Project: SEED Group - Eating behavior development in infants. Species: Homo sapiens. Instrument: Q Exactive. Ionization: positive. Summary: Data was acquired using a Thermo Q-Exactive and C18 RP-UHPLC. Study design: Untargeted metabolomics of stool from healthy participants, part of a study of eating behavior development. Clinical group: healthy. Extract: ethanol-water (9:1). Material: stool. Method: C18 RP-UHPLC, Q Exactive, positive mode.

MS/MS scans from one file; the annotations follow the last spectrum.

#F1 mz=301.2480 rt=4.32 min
30-100%: m/z 84.081 [C5H10N+] 85.028 [C4H5O2+]
5-30%: m/z 81.070 [C6H9+] 89.060 95.086 [C7H11+] 130.086 [C6H12NO2+] 147.113 [C6H15N2O2+] 238.216 [C15H28NO+ (CH5NO2 lost)] 282.229 301.247 [C16H33N2O3+ (precursor)]
0-5%: m/z 87.044 129.102 [C6H13N2O+] 133.086 243.159
#F2 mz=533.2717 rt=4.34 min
30-100%: m/z 357.240 [C21H34NaO3+] 533.272 [C27H42NaO9+ (precursor)]
5-30%: m/z 89.060 [C4H9O2+] 142.938 199.021 [C6H8NaO6+] 358.243
0-5%: m/z 81.070 87.044 95.085 107.085 133.086 163.000 177.113 217.032
#F3 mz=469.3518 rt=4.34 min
30-100%: m/z 253.195 [C19H25+] 255.210 [C19H27+] 271.205 293.225 311.236 379.299 [C27H39O+ (H10O5 lost)] 397.310 [C27H41O2+ (H8O4 lost)]
5-30%: m/z 71.049 [C4H7O+] 115.075 [C6H11O2+] 143.107 [C8H15O2+] 211.148 [C16H19+] 281.226 283.241 415.320 [C27H43O3+ (3 H2O lost)]
#F4 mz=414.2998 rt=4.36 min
30-100%: m/z 76.039 [C2H6NO2+] 158.081 [C7H12NO3+] 201.164 [C15H21+] 215.179 [C16H23+] 321.257 [C24H33+ (C2H7NO3 lost)] 339.268 [C24H35O+ (C2H5NO2 lost)] 414.300 [C26H40NO3+ (precursor)]
5-30%: m/z 81.070 [C6H9+] 107.085 [C8H11+] 121.101 135.117 [C10H15+] 147.117 [C11H15+] 161.132 [C12H17+] 175.148 [C13H19+]
#F5 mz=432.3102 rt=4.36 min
30-100%: m/z 76.039 [C2H6NO2+] 201.164 [C15H21+] 339.268 [C24H35O+ (C2H7NO3 lost)] 414.300 [C26H40NO3+ (H2O lost)]
5-30%: m/z 81.070 [C6H9+] 133.101 135.117 [C10H15+] 147.117 [C11H15+] 149.132 [C11H17+] 158.081 [C7H12NO3+] 161.132 [C12H17+] 175.148 [C13H19+] 215.179 [C16H23+] 321.257 [C24H33+]
#F6 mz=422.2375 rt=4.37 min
30-100%: m/z 83.049 [C5H7O+] 165.127 [C11H17O+]
5-30%: m/z 81.070 [C6H9+] 91.054 [C7H7+] 93.070 [C7H9+] 95.085 [C7H11+] 105.070 [C8H9+] 107.085 [C8H11+] 109.065 [C7H9O+] 119.085 [C9H11+] 121.101 147.117 [C11H15+] 225.148 [C13H21O3+] 285.169 [C15H25O5+]
#F7 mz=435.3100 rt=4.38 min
30-100%: m/z 81.070 [C6H9+] 89.060 93.070 [C7H9+] 95.085 [C7H11+] 97.065 [C6H9O+] 107.085 [C8H11+] 119.085 [C9H11+] 133.101 145.101 [C11H13+] 159.117 [C12H15+] 363.268 [C26H35O+ (H8O4 lost)] 381.279 [C26H37O2+ (3 H2O lost)] 399.289 [C26H39O3+ (2 H2O lost)] 435.310 [C26H43O5+ (precursor)]
#F8 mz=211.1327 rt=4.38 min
30-100%: m/z 69.070 [C5H9+] 79.054 [C6H7+] 81.070 [C6H9+] 93.070 [C7H9+] 95.049 [C6H7O+] 107.085 [C8H11+] 109.101 [C8H13+] 151.112 [C10H15O+ (C2H4O2 lost)]
5-30%: m/z 67.055 [C5H7+] 71.049 [C4H7O+] 91.054 [C7H7+] 105.070 [C8H9+] 109.065 [C7H9O+] 133.101
#F9 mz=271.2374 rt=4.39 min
30-100%: m/z 86.096 [C5H12N+] 128.107 [C7H14NO+] 145.133 [C7H17N2O+] 271.237 [C15H31N2O2+ (precursor)]
5-30%: m/z 57.070 [C4H9+] 212.201 [C13H26NO+ (C2H5NO lost)] 229.227 [C13H29N2O+ (C2H2O lost)]
0-5%: m/z 69.070 72.045 [C3H6NO+] 93.070 109.101 127.112 146.137 151.112
#F10 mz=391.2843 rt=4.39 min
30-100%: m/z 149.023 [C8H5O3+] 355.263 [C24H35O2+ (2 H2O lost)]
5-30%: m/z 71.086 [C5H11+] 81.070 [C6H9+] 121.101 133.101 135.117 [C10H15+] 145.101 [C11H13+] 147.117 [C11H15+] 159.117 [C12H15+] 161.132 [C12H17+] 337.252 [C24H33O+ (3 H2O lost)] 356.264 373.273 [C24H37O3+ (H2O lost)]
#F11 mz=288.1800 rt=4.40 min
30-100%: m/z 151.112 [C10H15O+] 247.145 256.150
5-30%: m/z 56.965 81.070 [C6H9+] 93.070 [C7H9+] 95.049 [C6H7O+] 107.085 [C8H11+] 109.101 [C8H13+] 133.101 211.133 [C12H19O3+ (C2H7NO2 lost)] 220.130 229.135 238.140
#F12 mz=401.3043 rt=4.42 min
30-100%: m/z 81.070 [C6H9+] 85.028 [C4H5O2+] 95.085 [C7H11+] 107.085 [C8H11+] 145.086 [C7H13O3+] 159.117 [C12H15+] 253.195 [C19H25+] 401.307 [C26H41O3+ (precursor)]
5-30%: m/z 93.070 [C7H9+] 119.085 [C9H11+] 133.101 135.117 [C10H15+] 145.101 [C11H13+] 213.164 [C16H21+]

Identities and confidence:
F1 (301.2480): Likely formula C16H32N2O3 ([M+H]+, ion C16H33N2O3+). Class: Carboxylic acids and derivatives. (p = 0.96)
F2 (533.2717): Likely formula C27H42O9 ([M+Na]+, ion C27H42NaO9+). (p = 0.95)
F3 (469.3518): Likely formula C27H48O6 ([M+H]+, ion C27H49O6+). (p = 0.92)
F4 (414.2998): Composition C26H40NO3+; not identified further.
F5 (432.3102): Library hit: Glycoursodeoxycholic acid; C26H43NO5; [M+H-H2O]+; CC(CCC(=O)NCC(=O)O)C1CCC2C3C(O)CC4CC(O)CCC4(C)C3CCC12C.
F6 (422.2375): Likely formula C19H32O9 ([M+NH4]+, ion C19H36NO9+). Class: Carboxylic acids and derivatives. (p = 0.98)
F7 (435.3100): Composition C26H43O5+; not identified further. Class: Steroids and steroid derivatives.
F8 (211.1327): Likely formula C12H18O3 ([M+H]+, ion C12H19O3+).
F9 (271.2374): Likely formula C15H30N2O2 ([M+H]+, ion C15H31N2O2+).
Chance of each structure for C15H30N2O2 [M+H]+: 0.22 CCCCCCCC(=O)NCCCCCNC(C)=O (in silico) | 0.78 none of these
F10 (391.2843): Composition C24H39O4+; not identified further. (p = 1.00)
F11 (288.1800): Likely formula C14H22O5 ([M+NH4]+, ion C14H26NO5+). (p = 0.99)
F12 (401.3043): Composition C26H41O3+; not identified further. Class: Steroids and steroid derivatives.
